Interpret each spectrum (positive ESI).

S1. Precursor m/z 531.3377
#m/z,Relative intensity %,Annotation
102.0914,21,C5H12NO+
119.1180,24,C5H15N2O+
123.0416,10,
123.0804,9,C8H11O+
211.1075,8,C10H15N2O3+
229.1184,17,C10H17N2O4+
257.2224,100,C14H29N2O2+
258.2259,10,
275.1235,17,C11H19N2O6+
347.2293,8,C15H31N4O5+
367.2223,10,C19H31N2O5+
513.3281,61,C25H45N4O7+ loss of H2O
514.3310,12,
531.3387,20,C25H47N4O8+ (precursor)
-> C25H47N4O8+; most likely C25H46N4O8 as [M+H]+. No structure assigned. Class: Fatty Acyls. Eluted at 6.7 min.

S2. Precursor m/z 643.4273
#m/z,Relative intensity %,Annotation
102.0913,21,C5H12NO+
119.1179,26,C5H15N2O+
211.1077,25,C10H15N2O3+
229.1183,27,C10H17N2O4+
231.2067,76,C12H27N2O2+
243.2067,27,C13H27N2O2+
245.2224,19,C13H29N2O2+
257.2223,100,C14H29N2O2+
322.1760,19,C16H24N3O4+
341.2072,22,C17H29N2O5+
367.2228,28,C19H31N2O5+
499.3127,22,C24H43N4O7+
513.3281,92,C25H45N4O7+
625.4169,62,C32H57N4O8+ loss of H2O
-> C32H59N4O9+; most likely C32H58N4O9 as [M+H]+. No structure assigned. Class: Fatty Acyls. Eluted at 6.7 min.

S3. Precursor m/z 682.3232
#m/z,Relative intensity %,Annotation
368.1397,10,
380.1394,10,
394.1547,12,C25H20N3O2+
525.3035,10,
526.3176,100,
527.3226,16,
568.3284,20,
610.3376,25,C34H43F3N5O2+ loss of C2O3
620.3239,19,C34H43FN5O5+ loss of C2F2
636.3175,39,C35H41F3N5O3+ loss of CH2O2
646.3015,13,C36H39F3N5O3+ loss of 2 H2O
664.3120,63,C36H41F3N5O4+ loss of H2O
665.3176,13,
682.3250,45,C36H43F3N5O5+ (precursor)
-> Best formula C36H42F3N5O5 as [M+H]+; not identified further. Eluted at 6.7 min.

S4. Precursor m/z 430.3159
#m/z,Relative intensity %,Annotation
108.0444,2,
109.0285,4,
126.0550,32,C6H8NO2+
144.0656,100,C6H10NO3+
145.0689,4,
162.0761,3,
334.2740,3,
346.2743,3,
352.2849,2,
364.2847,39,C22H38NO3+ loss of CH6O3
365.2882,6,
394.2956,4,C23H40NO4+ loss of 2 H2O
412.3058,7,C23H42NO5+ loss of H2O
430.3163,2,C23H44NO6+ (precursor)
-> The ion is C23H44NO6+. Eluted at 6.7 min.

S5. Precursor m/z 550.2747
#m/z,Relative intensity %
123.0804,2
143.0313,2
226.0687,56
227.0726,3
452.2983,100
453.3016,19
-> No annotation. Eluted at 6.7 min.

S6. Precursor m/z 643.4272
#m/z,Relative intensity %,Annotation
102.0914,21,C5H12NO+
119.1179,23,C5H15N2O+
211.1077,23,C10H15N2O3+
229.1183,31,C10H17N2O4+
231.2068,82,C12H27N2O2+
243.2067,25,C13H27N2O2+
245.2225,22,C13H29N2O2+
257.2224,100,C14H29N2O2+
341.2076,17,C17H29N2O5+
367.2228,27,C19H31N2O5+
459.3177,21,C22H43N4O6+
499.3125,35,C24H43N4O7+
513.3281,78,C25H45N4O7+
625.4171,64,C32H57N4O8+ loss of H2O
-> C32H59N4O9+; most likely C32H58N4O9 as [M+H]+. No structure assigned. Class: Fatty Acyls. Eluted at 6.7 min.

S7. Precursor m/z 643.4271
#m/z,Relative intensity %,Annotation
102.0914,18,C5H12NO+
119.1179,30,C5H15N2O+
211.1076,22,C10H15N2O3+
229.1182,30,C10H17N2O4+
231.2068,69,C12H27N2O2+
243.2068,14,C13H27N2O2+
257.2223,100,C14H29N2O2+
340.1868,17,C16H26N3O5+
341.2073,24,C17H29N2O5+
367.2227,24,C19H31N2O5+
459.3178,23,C22H43N4O6+
499.3126,16,C24H43N4O7+
513.3281,76,C25H45N4O7+
625.4169,59,C32H57N4O8+ loss of H2O
-> C32H59N4O9+; most likely C32H58N4O9 as [M+H]+. No structure assigned. Class: Fatty Acyls. Eluted at 6.8 min.

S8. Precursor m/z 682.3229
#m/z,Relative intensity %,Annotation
380.1393,8,
394.1553,16,
525.3041,13,
526.3174,100,
527.3207,17,
568.3286,27,
610.3389,24,C34H43F3N5O2+ loss of C2O3
620.3232,15,
636.3177,39,C35H41F3N5O3+ loss of CH2O2
637.3211,9,
646.3022,19,C36H39F3N5O3+ loss of 2 H2O
664.3127,60,C36H41F3N5O4+ loss of H2O
665.3163,12,
682.3231,40,C36H43F3N5O5+ (precursor)
-> Level 4: C36H42F3N5O5 | [M+H]+. Eluted at 6.9 min.

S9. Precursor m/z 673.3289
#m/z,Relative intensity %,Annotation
609.3130,7,C38H42FN2O4+ loss of CH2O2 + H2O
626.3109,15,C38H44NO7+ loss of CH2FN
627.3232,100,C38H44FN2O5+ loss of CH2O2
628.3262,26,
637.3070,6,C39H42FN2O5+ loss of 2 H2O
655.3176,6,C39H44FN2O6+ loss of H2O
673.3303,6,C39H46FN2O7+ (precursor)
-> Ion C39H46FN2O7+; neutral C39H45FN2O7, RDBE 18; structure open. Eluted at 6.9 min.

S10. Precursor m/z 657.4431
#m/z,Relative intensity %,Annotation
102.0914,23,C5H12NO+
119.1179,24,C5H15N2O+
211.1078,22,C10H15N2O3+
229.1184,31,C10H17N2O4+
243.2068,20,C13H27N2O2+
245.2224,83,C13H29N2O2+
257.2224,100,C14H29N2O2+
340.1869,18,C16H26N3O5+
355.2229,20,C18H31N2O5+
367.2229,27,C19H31N2O5+
473.3335,18,C23H45N4O6+
513.3282,89,C25H45N4O7+
514.3314,19,
639.4326,54,C33H59N4O8+ loss of H2O
-> C33H61N4O9+; most likely C33H60N4O9 as [M+H]+. No structure assigned. Class: Fatty Acyls. Eluted at 6.9 min.

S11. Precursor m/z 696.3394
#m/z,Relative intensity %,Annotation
368.1390,17,C23H18N3O2+
394.1554,27,
412.1660,9,
540.3330,100,
541.3362,21,
582.3442,32,
624.3541,28,C35H45F3N5O2+ loss of C2O3
634.3412,19,C35H45FN5O5+ loss of C2F2
650.3327,36,C36H43F3N5O3+ loss of CH2O2
651.3365,13,
660.3167,18,C37H41F3N5O3+ loss of 2 H2O
678.3289,75,C37H43F3N5O4+ loss of H2O
679.3327,15,
696.3449,46,C37H45F3N5O5+ (precursor)
-> Ion C37H45F3N5O5+; neutral C37H44F3N5O5, RDBE 17; structure open. Eluted at 6.9 min.

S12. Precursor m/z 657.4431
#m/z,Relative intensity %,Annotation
102.0913,30,C5H12NO+
119.1179,34,C5H15N2O+
211.1078,32,C10H15N2O3+
229.1183,41,C10H17N2O4+
243.2068,64,C13H27N2O2+
245.2224,81,C13H29N2O2+
257.2223,100,C14H29N2O2+
259.2381,48,C14H31N2O2+
322.1761,30,C16H24N3O4+
340.1868,29,C16H26N3O5+
367.2230,32,C19H31N2O5+
499.3127,54,C24H43N4O7+
513.3281,83,C25H45N4O7+
639.4324,71,C33H59N4O8+ loss of H2O
-> C33H61N4O9+; most likely C33H60N4O9 as [M+H]+. No structure assigned. Class: Fatty Acyls. Eluted at 7.0 min.

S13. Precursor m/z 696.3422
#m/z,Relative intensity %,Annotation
368.1394,17,
394.1553,22,
399.1368,7,
540.3330,100,
541.3361,19,
582.3440,29,
624.3539,23,
634.3433,16,C34H46FN7O2P+ loss of C2F2
650.3340,36,
651.3239,15,C34H44F2N7O2P+•
652.3203,14,
660.3175,16,
678.3291,61,
679.3331,13,
-> Ion C36H46F3N7O2P+; neutral C36H45F3N7O2P, RDBE 17; structure open. Eluted at 7.0 min.

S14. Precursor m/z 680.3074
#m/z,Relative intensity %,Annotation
352.1079,12,C22H14N3O2+
380.1392,9,
394.1549,13,
524.3013,100,
525.3041,20,
566.3120,30,
608.3226,24,
618.3068,17,
634.3018,37,C36H43F2N3O3P+ loss of CH2O2
635.3051,10,
644.2861,16,C37H41F2N3O3P+ loss of 2 H2O
662.2969,55,C37H43F2N3O4P+ loss of H2O
663.3000,15,
680.3074,41,C37H45F2N3O5P+ (precursor)
-> Level 4: C37H45F2N3O5P+. Eluted at 7.0 min.

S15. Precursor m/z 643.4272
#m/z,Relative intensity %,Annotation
102.0914,21,C5H12NO+
119.1180,24,C5H15N2O+
211.1075,14,C10H15N2O3+
229.1184,28,C10H17N2O4+
231.2068,72,C12H27N2O2+
257.2223,100,C14H29N2O2+
258.2257,13,
322.1761,17,C16H24N3O4+
341.2076,18,C17H29N2O5+
367.2224,24,C19H31N2O5+
459.3172,25,C22H43N4O6+
513.3280,82,C25H45N4O7+
625.4174,52,C32H57N4O8+ loss of H2O
626.4209,16,
-> C32H59N4O9+; most likely C32H58N4O9 as [M+H]+. No structure assigned. Class: Fatty Acyls. Eluted at 7.0 min.

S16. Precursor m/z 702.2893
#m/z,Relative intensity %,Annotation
247.1420,6,
359.1027,8,
374.0905,8,C16H13FN5O5+
375.0979,8,
401.1508,8,
402.1211,7,
416.1371,8,
417.1452,8,
566.3119,15,
623.2866,14,
630.3057,7,C30H41FN7O7+ loss of C2O3
640.2891,36,C31H39FN7O7+ loss of CH2O3
641.2936,10,
702.2899,100,C32H41FN7O10+ (precursor)
-> Formula only (level 4): C32H40FN7O10, [M+H]+. Eluted at 7.1 min.

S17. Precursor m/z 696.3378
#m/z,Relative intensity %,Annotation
368.1396,14,
394.1552,22,
539.3192,10,
540.3332,100,
541.3362,18,
582.3440,30,
624.3545,25,C35H45F3N5O2+ loss of C2O3
634.3395,18,
650.3334,41,C36H43F3N5O3+ loss of CH2O2
651.3359,11,
660.3179,15,C37H41F3N5O3+ loss of 2 H2O
678.3285,61,C37H43F3N5O4+ loss of H2O
679.3324,17,
696.3394,47,C37H45F3N5O5+ (precursor)
-> Formula only (level 4): C37H44F3N5O5, [M+H]+. Eluted at 7.1 min.

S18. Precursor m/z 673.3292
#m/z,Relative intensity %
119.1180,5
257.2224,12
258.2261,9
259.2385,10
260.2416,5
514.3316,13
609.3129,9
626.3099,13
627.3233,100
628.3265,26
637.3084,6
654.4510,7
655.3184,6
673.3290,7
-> Unassigned. Eluted at 7.1 min.

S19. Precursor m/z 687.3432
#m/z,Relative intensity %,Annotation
623.3286,8,C32H41F2N8O3+ loss of CH2O2 + H2O
640.3265,21,C32H43FN7O6+ loss of CH2FN
641.3383,100,C32H43F2N8O4+ loss of CH2O2
642.3414,23,
651.3230,6,C33H41F2N8O4+ loss of 2 H2O
669.3330,5,C33H43F2N8O5+ loss of H2O
687.3452,7,C33H45F2N8O6+ (precursor)
-> Formula C33H44F2N8O6 ([M+H]+), rings plus double bonds: 15. No structure assigned. Eluted at 7.1 min.

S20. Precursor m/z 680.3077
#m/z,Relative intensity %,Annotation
352.1084,11,
366.1237,10,
394.1549,12,
524.3014,100,
525.3047,22,
566.3120,27,
608.3230,23,
618.3067,16,C35H42F2N5OS+ loss of CH2O3
634.3021,35,C35H42F2N5O2S+ loss of CH2O2
635.3054,11,
644.2863,16,C36H40F2N5O2S+ loss of 2 H2O
662.2973,60,C36H42F2N5O3S+ loss of H2O
663.3002,15,
680.3078,38,C36H44F2N5O4S+ (precursor)
-> Formula only (level 4): C36H43F2N5O4S, [M+H]+. Eluted at 7.2 min.

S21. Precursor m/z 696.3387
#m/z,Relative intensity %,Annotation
368.1391,16,C23H18N3O2+
394.1548,25,C25H20N3O2+
466.1394,7,C28H21FN3OS+
540.3327,100,C33H42N5O2+
541.3356,19,
582.3434,26,C35H44N5O3+
624.3541,26,C38H47FN5S+ loss of C2O3
634.3382,18,C39H45FN5S+ loss of CH2O3
650.3331,36,C39H45FN5OS+ loss of CH2O2
651.3364,8,
660.3175,17,C40H43FN5OS+ loss of 2 H2O
678.3282,61,C40H45FN5O2S+ loss of H2O
679.3312,16,
696.3385,43,C40H47FN5O3S+ (precursor)
-> Formula only (level 4): ion C40H47FN5O3S+; adduct uncertain. Eluted at 7.2 min.

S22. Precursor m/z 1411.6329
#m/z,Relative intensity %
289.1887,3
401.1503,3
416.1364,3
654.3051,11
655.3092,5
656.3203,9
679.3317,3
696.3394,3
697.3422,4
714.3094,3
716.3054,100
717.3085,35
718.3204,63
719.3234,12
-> Not annotated. Eluted at 7.2 min.

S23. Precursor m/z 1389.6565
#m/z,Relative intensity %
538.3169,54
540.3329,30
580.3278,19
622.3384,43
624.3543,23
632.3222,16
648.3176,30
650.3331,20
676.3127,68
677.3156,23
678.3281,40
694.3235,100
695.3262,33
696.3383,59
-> Unknown. Eluted at 7.3 min.

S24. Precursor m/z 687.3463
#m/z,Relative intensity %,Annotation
123.0416,2,
623.3279,7,C29H42F3N8O4+ loss of CH2O2 + H2O
624.3315,3,
640.3265,17,C29H44F2N7O7+ loss of CH2FN
641.3386,100,C29H44F3N8O5+ loss of CH2O2
642.3413,29,
651.3240,6,C30H42F3N8O5+ loss of 2 H2O
669.3328,5,C30H44F3N8O6+ loss of H2O
687.3436,6,C30H46F3N8O7+ (precursor)
-> C30H46F3N8O7+ fits the precursor and fragments; [M+H]+ of C30H45F3N8O7. Structure not assigned. Eluted at 7.3 min.

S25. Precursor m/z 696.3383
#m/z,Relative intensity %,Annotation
368.1394,12,
394.1550,22,
539.3199,14,
540.3329,100,
541.3360,17,
582.3437,25,
624.3541,25,C35H45F3N5O2+ loss of C2O3
634.3383,19,
650.3331,36,C36H43F3N5O3+ loss of CH2O2
651.3423,50,C36H44F3N5O3+•
660.3170,14,C37H41F3N5O3+ loss of 2 H2O
678.3282,58,C37H43F3N5O4+ loss of H2O
679.3325,19,
696.3383,44,C37H45F3N5O5+ (precursor)
-> C37H45F3N5O5+ fits the precursor and fragments; [M+H]+ of C37H44F3N5O5. Structure not assigned. Eluted at 7.4 min.

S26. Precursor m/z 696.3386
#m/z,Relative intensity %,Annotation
133.0859,19,
368.1394,15,
394.1551,27,
540.3331,100,
541.3359,22,
582.3442,27,
624.3544,27,C35H45F3N5O2+ loss of C2O3
634.3384,21,
650.3334,33,C36H43F3N5O3+ loss of CH2O2
651.3391,19,C36H44F3N5O3+•
660.3169,19,C37H41F3N5O3+ loss of 2 H2O
678.3285,67,C37H43F3N5O4+ loss of H2O
679.3322,16,
696.3390,50,C37H45F3N5O5+ (precursor)
-> Level 4: C37H44F3N5O5 | [M+H]+. Eluted at 7.5 min.

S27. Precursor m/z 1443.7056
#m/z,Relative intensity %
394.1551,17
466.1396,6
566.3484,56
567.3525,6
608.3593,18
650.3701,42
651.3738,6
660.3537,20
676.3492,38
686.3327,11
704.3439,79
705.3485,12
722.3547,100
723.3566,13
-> No confident match or formula. Eluted at 7.7 min.

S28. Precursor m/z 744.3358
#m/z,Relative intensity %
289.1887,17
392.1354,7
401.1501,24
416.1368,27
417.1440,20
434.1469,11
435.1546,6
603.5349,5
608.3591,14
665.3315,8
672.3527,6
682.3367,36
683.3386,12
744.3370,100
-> No confident match or formula. Eluted at 7.8 min.

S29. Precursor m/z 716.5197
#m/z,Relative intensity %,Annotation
103.0390,100,C4H7O3+
131.0703,12,C6H11O3+
133.0859,73,
135.1171,4,C10H15+
147.0652,18,C6H11O4+
163.0965,6,C7H15O4+
175.0965,11,C8H15O4+
177.1121,19,
191.0912,5,C8H15O5+
207.1226,6,C9H19O5+
235.1180,8,
265.2522,5,C18H33O+
575.5036,72,C37H67O4+
576.5071,19,
-> phosphatidylethanolamine; PE 34:2; C39H74NO8P; [M+H]+. Eluted at 7.9 min.

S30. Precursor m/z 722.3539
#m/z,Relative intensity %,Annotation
394.1550,35,
412.1653,13,C25H22N3O3+
566.3486,100,
567.3519,19,
608.3597,26,
609.3605,9,
650.3705,24,C37H47F3N5O2+ loss of C2O3
660.3543,20,
676.3490,41,C38H45F3N5O3+ loss of CH2O2
677.3515,11,
686.3336,20,C39H43F3N5O3+ loss of 2 H2O
704.3450,53,C39H45F3N5O4+ loss of H2O
705.3469,17,
722.3554,41,C39H47F3N5O5+ (precursor)
-> Ion C39H47F3N5O5+; neutral C39H46F3N5O5, RDBE 18; structure open. Eluted at 8.1 min.

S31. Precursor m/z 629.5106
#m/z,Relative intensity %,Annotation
114.0549,19,C5H8NO2+
131.0815,100,C5H11N2O2+
132.0847,3,
223.2056,2,
290.2478,4,C19H32NO+
335.2692,8,C20H35N2O2+
353.2798,89,C20H37N2O3+
354.2831,13,
367.2955,9,C21H39N2O3+
371.2904,27,C20H39N2O4+
372.2938,4,
385.3063,2,
611.4994,5,C35H67N2O6+ loss of H2O
629.5098,6,C35H69N2O7+ (precursor)
-> C35H69N2O7+; most likely C35H68N2O7 as [M+H]+. No structure assigned. Eluted at 8.1 min.

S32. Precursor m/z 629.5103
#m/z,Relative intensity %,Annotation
114.0550,17,C5H8NO2+
131.0816,100,C5H11N2O2+
132.0848,3,
290.2480,3,
335.2694,6,C20H35N2O2+
349.2853,3,
353.2800,70,C20H37N2O3+
354.2834,9,
367.2957,31,C21H39N2O3+
368.2995,3,
371.2906,20,C20H39N2O4+
385.3062,8,C21H41N2O4+
611.4995,4,C35H67N2O6+ loss of H2O
629.5101,6,C35H69N2O7+ (precursor)
-> C35H69N2O7+; most likely C35H68N2O7 as [M+H]+. No structure assigned. Eluted at 8.2 min.

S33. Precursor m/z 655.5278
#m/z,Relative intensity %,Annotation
114.0550,18,C5H8NO2+
123.0414,3,
131.0815,100,C5H11N2O2+
133.0860,10,
177.1121,3,
249.2215,5,C17H29O+
316.2636,4,
361.2848,6,
379.2956,75,C22H39N2O3+
380.2990,12,
397.3062,27,C22H41N2O4+
398.3098,3,
637.5142,5,C37H69N2O6+ loss of H2O
655.5249,6,C37H71N2O7+ (precursor)
-> C37H71N2O7+; most likely C37H70N2O7 as [M+H]+. No structure assigned. Class: Carboxylic acids and derivatives. Eluted at 8.2 min.

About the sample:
Sample origin: Pedobacter sp. CF074
MS platform: Q Exactive
This injection: medium: R2A; method: C18 reverse phase, positive mode, Q Exactive; material: culture supernatant; strain: Pedobacter sp. CF074; extract: methanol-water (1:1)
Study: Populus trees 153 microbial isolates
